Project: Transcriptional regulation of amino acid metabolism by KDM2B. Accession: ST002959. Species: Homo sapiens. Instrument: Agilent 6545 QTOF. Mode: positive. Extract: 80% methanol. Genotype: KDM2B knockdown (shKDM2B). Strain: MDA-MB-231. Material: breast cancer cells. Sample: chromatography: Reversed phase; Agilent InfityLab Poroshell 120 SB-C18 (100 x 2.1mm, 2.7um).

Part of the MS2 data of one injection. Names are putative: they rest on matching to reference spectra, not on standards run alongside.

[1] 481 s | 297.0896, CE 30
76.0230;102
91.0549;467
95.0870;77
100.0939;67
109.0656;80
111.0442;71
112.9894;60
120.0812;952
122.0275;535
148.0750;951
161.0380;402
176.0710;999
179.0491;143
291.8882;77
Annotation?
Ion C13H17N2O4S+, likely [M+H]+ of C13H16N2O4S; structure open. Likely class: Carboxylic acids and derivatives.
Possible structures for C13H16N2O4S [M+H]+ (probability): 22% O=C(Cc1ccccc1)NCC(=O)NC(CS)C(=O)O (in silico); 78% not listed
Peaks: 91.0549 = C7H7+; 109.0656 = C7H9O+; 111.0442 = C6H7O2+; 120.0812 = C8H10N+; 122.0275 = C3H8NO2S+; 161.0380 = C5H9N2O2S+; 176.0710 = C10H10NO2+; 179.0491 = C5H11N2O3S+

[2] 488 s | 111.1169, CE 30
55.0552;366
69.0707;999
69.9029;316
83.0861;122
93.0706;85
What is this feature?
Composition C8H15+; not identified further.
Peaks: 55.0552 = C4H7+; 69.0707 = C5H9+; 83.0861 = C6H11+

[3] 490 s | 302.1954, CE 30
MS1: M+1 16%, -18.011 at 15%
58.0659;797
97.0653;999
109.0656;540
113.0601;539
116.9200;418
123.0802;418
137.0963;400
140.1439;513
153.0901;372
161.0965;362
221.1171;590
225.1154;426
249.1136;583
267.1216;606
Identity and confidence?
Composition C15H28NO5+; not identified further.
Peaks: 97.0653 = C6H9O+; 109.0656 = C7H9O+; 113.0601 = C6H9O2+; 123.0802 = C8H11O+; 137.0963 = C9H13O+; 161.0965 = C11H13O+; 221.1171 = C13H17O3+

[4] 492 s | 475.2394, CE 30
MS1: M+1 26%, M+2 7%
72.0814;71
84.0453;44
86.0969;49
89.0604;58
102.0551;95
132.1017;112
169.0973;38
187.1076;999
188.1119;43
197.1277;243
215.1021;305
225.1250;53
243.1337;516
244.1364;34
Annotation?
Composition C20H35N4O9+; not identified further. Likely class: Polypeptides.
Peaks: 72.0814 = C4H10N+; 84.0453 = C4H6NO+; 86.0969 = C5H12N+; 89.0604 = C4H9O2+; 102.0551 = C4H8NO2+; 132.1017 = C6H14NO2+; 187.1076 = C8H15N2O3+; 225.1250 = C11H17N2O3+

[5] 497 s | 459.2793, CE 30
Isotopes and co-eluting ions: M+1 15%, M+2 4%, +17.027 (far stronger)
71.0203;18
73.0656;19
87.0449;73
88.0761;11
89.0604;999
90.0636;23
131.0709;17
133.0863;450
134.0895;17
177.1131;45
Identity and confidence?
C20H42O11, seen as [M+H]+; assigned to decaethylene glycol, OCCOCCOCCOCCOCCOCCOCCOCCOCCOCCO. Likely class: Organooxygen compounds.
Possible structures for C20H42O11 [M+H]+ (probability): 91% decaethylene glycol, OCCOCCOCCOCCOCCOCCOCCOCCOCCOCCO; 9% not listed
Peaks: 87.0449 = C4H7O2+; 89.0604 = C4H9O2+; 133.0863 = C6H13O3+; 177.1131 = C8H17O4+

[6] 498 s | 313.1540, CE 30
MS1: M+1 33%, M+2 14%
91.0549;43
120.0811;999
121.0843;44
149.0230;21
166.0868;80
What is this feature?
[M+H]+ of C18H20N2O3: Phe-Phe, NC(Cc1ccccc1)C(=O)NC(Cc1ccccc1)C(=O)O, or an isomer much like it. Likely class: Carboxylic acids and derivatives.
Possible structures for C18H20N2O3 [M+H]+ (probability): 95% Phe-Phe, NC(Cc1ccccc1)C(=O)NC(Cc1ccccc1)C(=O)O; 5% not listed
Peaks: 91.0549 = C7H7+; 120.0811 = C8H10N+; 166.0868 = C9H12NO2+

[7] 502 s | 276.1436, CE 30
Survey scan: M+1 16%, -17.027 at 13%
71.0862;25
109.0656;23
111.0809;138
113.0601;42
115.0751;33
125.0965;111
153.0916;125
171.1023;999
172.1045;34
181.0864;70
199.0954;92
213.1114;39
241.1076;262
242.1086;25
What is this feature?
Ion C12H22NO6+, likely [M+NH4]+ of C12H18O6; structure open.
Peaks: 111.0809 = C7H11O+; 113.0601 = C6H9O2+; 125.0965 = C8H13O+; 153.0916 = C9H13O2+; 171.1023 = C9H15O3+; 181.0864 = C10H13O3+; 241.1076 = C12H17O5+

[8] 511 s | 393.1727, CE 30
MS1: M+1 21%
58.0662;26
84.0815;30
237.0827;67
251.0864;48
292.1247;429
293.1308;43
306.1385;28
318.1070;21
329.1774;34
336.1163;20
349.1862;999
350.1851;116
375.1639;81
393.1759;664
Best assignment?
Putatively Sparfloxacin (C19H22F2N4O3, [M+H]+): CC1CN(c2c(F)c(N)c3c(=O)c(C(=O)O)cn(C4CC4)c3c2F)CC(C)N1. (Organoheterocyclic compounds > Quinolines and derivatives).
Peaks: 58.0662 = C3H8N+; 84.0815 = C5H10N+; 292.1247 = C18H15FN3+; 329.1774 = C18H22FN4O+; 375.1639 = C19H21F2N4O2+; 393.1759 = precursor

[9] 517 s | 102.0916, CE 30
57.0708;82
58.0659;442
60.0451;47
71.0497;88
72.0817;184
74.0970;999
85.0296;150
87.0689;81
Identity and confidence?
Composition C5H12NO+; not identified further.
Peaks: 57.0708 = C4H9+; 58.0659 = C3H8N+; 60.0451 = C2H6NO+; 71.0497 = C4H7O+; 72.0817 = C4H10N+; 74.0970 = C4H12N+

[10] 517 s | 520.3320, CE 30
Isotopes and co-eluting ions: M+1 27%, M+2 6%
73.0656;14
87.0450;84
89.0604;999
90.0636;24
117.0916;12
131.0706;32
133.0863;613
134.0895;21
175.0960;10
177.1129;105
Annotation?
undecaethylene glycol, C22H46O12, [M+NH4]+, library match (level 2). SMILES C(COCCOCCOCCOCCOCCOCCOCCOCCO)OCCOCCO. Class: Organooxygen compounds.
Peaks: 73.0656 = C4H9O+; 87.0450 = C4H7O2+; 89.0604 = C4H9O2+; 131.0706 = C6H11O3+; 133.0863 = C6H13O3+; 177.1129 = C8H17O4+

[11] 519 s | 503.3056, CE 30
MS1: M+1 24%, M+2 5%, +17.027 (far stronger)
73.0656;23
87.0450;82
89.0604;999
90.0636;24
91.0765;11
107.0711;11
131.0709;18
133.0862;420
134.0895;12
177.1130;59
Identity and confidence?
undecaethylene glycol, C22H46O12, [M+H]+, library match (level 2). SMILES OCCOCCOCCOCCOCCOCCOCCOCCOCCOCCOCCO. Class: Organic oxygen compounds / Organooxygen compounds.
Peaks: 87.0450 = C4H7O2+; 89.0604 = C4H9O2+; 107.0711 = C4H11O3+; 131.0709 = C6H11O3+; 133.0862 = C6H13O3+; 177.1130 = C8H17O4+

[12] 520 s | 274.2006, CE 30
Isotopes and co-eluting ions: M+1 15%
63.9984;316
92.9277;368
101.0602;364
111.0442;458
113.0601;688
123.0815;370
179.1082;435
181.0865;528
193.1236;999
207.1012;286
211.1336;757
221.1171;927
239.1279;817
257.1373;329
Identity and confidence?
Composition C14H28NO4+; not identified further.
Peaks: 101.0602 = C5H9O2+; 111.0442 = C6H7O2+; 113.0601 = C6H9O2+; 123.0815 = C8H11O+; 179.1082 = C11H15O2+; 193.1236 = C12H17O2+; 211.1336 = C12H19O3+
